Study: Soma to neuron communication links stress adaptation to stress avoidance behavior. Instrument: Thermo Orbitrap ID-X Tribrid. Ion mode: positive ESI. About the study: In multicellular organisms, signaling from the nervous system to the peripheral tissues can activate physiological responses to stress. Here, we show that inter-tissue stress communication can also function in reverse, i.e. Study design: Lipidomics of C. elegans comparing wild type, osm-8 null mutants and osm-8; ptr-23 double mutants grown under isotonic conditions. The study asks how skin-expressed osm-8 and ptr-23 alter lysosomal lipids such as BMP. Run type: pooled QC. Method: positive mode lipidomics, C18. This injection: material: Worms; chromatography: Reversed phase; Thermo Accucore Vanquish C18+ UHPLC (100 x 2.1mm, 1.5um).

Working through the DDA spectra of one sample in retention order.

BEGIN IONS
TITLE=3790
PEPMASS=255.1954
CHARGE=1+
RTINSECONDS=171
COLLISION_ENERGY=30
97.0647 59 C6H9O+
109.1010 87 C8H13+
111.0440 100 C6H7O2+
167.1074 71
168.0320 50
END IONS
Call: Ion formula C15H27O3+; adduct and structure open.
Candidates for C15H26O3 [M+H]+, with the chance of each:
- 0.09 2-ethoxy-6-octyl-2H-pyran-5-one, CCCCCCCCC1OC(OCC)C=CC1=O
- 0.04 4-undecyl-3,6-dioxabicyclo[3.1.0]hexan-2-one, CCCCCCCCCCCC1OC(=O)C2OC12
- 0.87 other

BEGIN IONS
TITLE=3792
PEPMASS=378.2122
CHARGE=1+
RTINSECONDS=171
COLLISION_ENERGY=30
55.0179 12 C3H3O+
55.0542 30 C4H7+
57.0334 50 C3H5O+
59.0490 25 C3H7O+
59.0603 16
60.0808 11
67.0541 16 C5H7+
69.0334 11 C4H5O+
69.0698 17 C5H9+
71.0490 30 C4H7O+
73.0646 13 C4H9O+
74.0964 22
83.0491 13 C5H7O+
85.0647 33 C5H9O+
87.0442 16 C4H7O2+
88.1119 20
95.0853 26 C7H11+
97.0646 93 C6H9O+
99.0439 100 C5H7O2+
99.0801 15 C6H11O+
101.0596 37 C5H9O2+
109.0647 12 C7H9O+
109.1008 18 C8H13+
111.0804 27 C7H11O+
113.0594 48 C6H9O2+
115.0752 41 C6H11O2+
121.1007 16 C9H13+
123.0803 43 C8H11O+
123.1169 11 C9H15+
125.0595 17 C7H9O2+
131.0700 25 C6H11O3+
137.0963 15 C9H13O+
139.0756 11 C8H11O2+
141.0909 29 C8H13O2+
142.0983 18
378.2112 11 precursor
END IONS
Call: Ion formula C17H32NO8+; adduct and structure open.

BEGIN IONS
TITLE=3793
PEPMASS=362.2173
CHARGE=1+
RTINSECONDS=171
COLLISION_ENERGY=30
95.0848 37 C7H11+
97.0646 96 C6H9O+
99.0439 100 C5H7O2+
101.0594 39 C5H9O2+
111.0798 41 C7H11O+
113.0600 47 C6H9O2+
179.0802 33
END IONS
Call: Ion formula C17H32NO7+; adduct and structure open.

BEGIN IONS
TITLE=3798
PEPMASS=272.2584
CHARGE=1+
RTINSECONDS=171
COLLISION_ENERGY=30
57.0700 16 C4H9+
62.0599 100 C2H8NO+
66.9592 10
90.8648 13
111.0440 27
167.1073 31
209.1189 13
255.1251 16
END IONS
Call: Fragments are those of a N-acylethanolamine. Mass fits NAE 14:0, C16H33NO2, as [M+H]+. The spectrum gives chain length, not branching or attachment site.

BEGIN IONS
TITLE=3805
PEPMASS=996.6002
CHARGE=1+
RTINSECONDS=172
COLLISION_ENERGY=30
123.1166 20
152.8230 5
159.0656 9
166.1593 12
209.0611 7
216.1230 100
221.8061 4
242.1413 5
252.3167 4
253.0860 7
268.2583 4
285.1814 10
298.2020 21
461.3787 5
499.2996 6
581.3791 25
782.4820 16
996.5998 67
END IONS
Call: Not annotated.

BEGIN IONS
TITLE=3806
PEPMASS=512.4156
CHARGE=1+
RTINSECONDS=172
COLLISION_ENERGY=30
59.0607 24
69.0175 19
71.0855 28 C5H11+
85.1013 23 C6H13+
88.1117 22
89.0597 100 C4H9O2+
123.0410 23
133.0861 77 C6H13O3+
177.1127 24 C8H17O4+
214.1671 22
266.8869 20
END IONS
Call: Ion formula C26H58NO8+; adduct and structure open. Likely class: Organooxygen compounds.

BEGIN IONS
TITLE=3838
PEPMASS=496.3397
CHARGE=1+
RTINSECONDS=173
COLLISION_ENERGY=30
89.0597 5
104.1068 21 C5H14NO+
133.0863 5
184.0732 100 C5H15NO4P+
318.3202 3
478.3268 5
END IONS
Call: lysophosphatidylcholine; LPC 16:0; C24H50NO7P; [M+H]+.

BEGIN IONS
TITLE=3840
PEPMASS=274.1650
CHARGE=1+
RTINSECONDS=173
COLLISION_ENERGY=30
113.0598 49 C6H9O2+
193.1226 57 C12H17O2+
211.1315 42 C12H19O3+
221.1183 49
239.1283 100 C13H19O4+
257.1386 47 C13H21O5+
END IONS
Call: C13H24NO5+; most likely C13H20O5 as [M+NH4]+. No structure assigned.

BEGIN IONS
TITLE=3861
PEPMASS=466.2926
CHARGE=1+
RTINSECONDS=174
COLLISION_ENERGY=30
62.0599 6 C2H8NO+
88.1119 5 C5H14N+
97.0647 6 C6H9O+
109.1015 4 C8H13+
115.9135 4
177.0580 4
325.2286 8
325.2737 100 C20H37O3+
326.2796 6
END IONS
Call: [M+H]+ of LPE 17:1, C22H44NO7P (rule-based lipid annotation).

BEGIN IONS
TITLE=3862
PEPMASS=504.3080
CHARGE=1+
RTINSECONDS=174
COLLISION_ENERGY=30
83.0857 8 C6H11+
88.1121 21 C5H14N+
93.0692 8 C7H9+
95.0854 14 C7H11+
103.1411 6
109.1008 10 C8H13+
237.1124 7 C13H17O4+
363.2906 100
364.2920 8
END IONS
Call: [M+H]+ of LPE 20:3, C25H46NO7P (rule-based lipid annotation).

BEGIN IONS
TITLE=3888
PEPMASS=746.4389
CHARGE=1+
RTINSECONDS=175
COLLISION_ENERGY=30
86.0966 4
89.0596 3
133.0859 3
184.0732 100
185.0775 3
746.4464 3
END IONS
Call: Unknown.

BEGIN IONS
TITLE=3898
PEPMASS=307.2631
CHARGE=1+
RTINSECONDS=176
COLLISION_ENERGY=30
62.8982 69
83.0494 93 C5H7O+
102.9052 51
177.1626 97 C13H21+
200.9686 63
307.2615 100 precursor
END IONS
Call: Ion formula C20H35O2+; adduct and structure open.

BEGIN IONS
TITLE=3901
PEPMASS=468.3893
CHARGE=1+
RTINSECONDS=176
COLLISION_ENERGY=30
57.0698 32 C4H9+
71.0855 64 C5H11+
85.1009 62 C6H13+
88.1119 49
89.0595 100
133.0855 69
243.2777 29
249.7820 28
263.0880 31
283.1761 50
END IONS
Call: Ion formula C24H54NO7+; adduct and structure open.

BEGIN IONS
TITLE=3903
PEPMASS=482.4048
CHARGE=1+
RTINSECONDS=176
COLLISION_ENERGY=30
57.0696 18 C4H9+
71.0855 23 C5H11+
88.1120 21
89.0598 74
97.0645 19 C6H9O+
133.0856 100
177.1132 25
184.0741 26
216.0826 20
283.1759 52
291.0018 19
END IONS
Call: Ion formula C25H56NO7+; adduct and structure open.

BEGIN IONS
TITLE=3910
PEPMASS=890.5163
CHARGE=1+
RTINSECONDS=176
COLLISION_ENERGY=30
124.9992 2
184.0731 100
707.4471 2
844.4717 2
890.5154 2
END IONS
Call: No annotation.

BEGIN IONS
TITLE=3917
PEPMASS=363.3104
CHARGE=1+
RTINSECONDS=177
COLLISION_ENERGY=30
57.0698 49 C4H9+
57.9650 38
59.0601 48
71.0856 72 C5H11+
85.1010 100 C6H13+
89.0593 56
185.8028 34
END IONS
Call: C20H43O5+; most likely C20H42O5 as [M+H]+. No structure assigned.
Candidates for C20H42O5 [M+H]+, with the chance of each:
- 0.15 CCCCCCCCCCOCC(C)OCC(C)OCCOCCO (in silico)
- 0.85 other

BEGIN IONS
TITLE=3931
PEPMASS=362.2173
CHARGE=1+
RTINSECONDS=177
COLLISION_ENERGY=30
57.0336 41 C3H5O+
71.0490 25 C4H7O+
88.1118 42 C5H14N+
97.0648 64 C6H9O+
98.9316 25
99.0441 100 C5H7O2+
101.0592 31 C5H9O2+
113.0600 32 C6H9O2+
123.0799 32 C8H11O+
END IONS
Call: Best ion formula, uncertain: C17H32NO7+.

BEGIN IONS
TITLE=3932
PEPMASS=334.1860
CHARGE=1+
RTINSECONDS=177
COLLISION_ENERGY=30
69.0699 28 C5H9+
95.0853 26 C7H11+
97.0646 100 C6H9O+
99.0441 36 C5H7O2+
101.0596 33 C5H9O2+
109.0649 22 C7H9O+
113.0594 54 C6H9O2+
123.0802 20 C8H11O+
126.0805 20
131.0700 44 C6H11O3+
169.0860 28 C9H13O3+
185.0820 20
END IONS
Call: Ion formula C15H28NO7+; adduct and structure open.
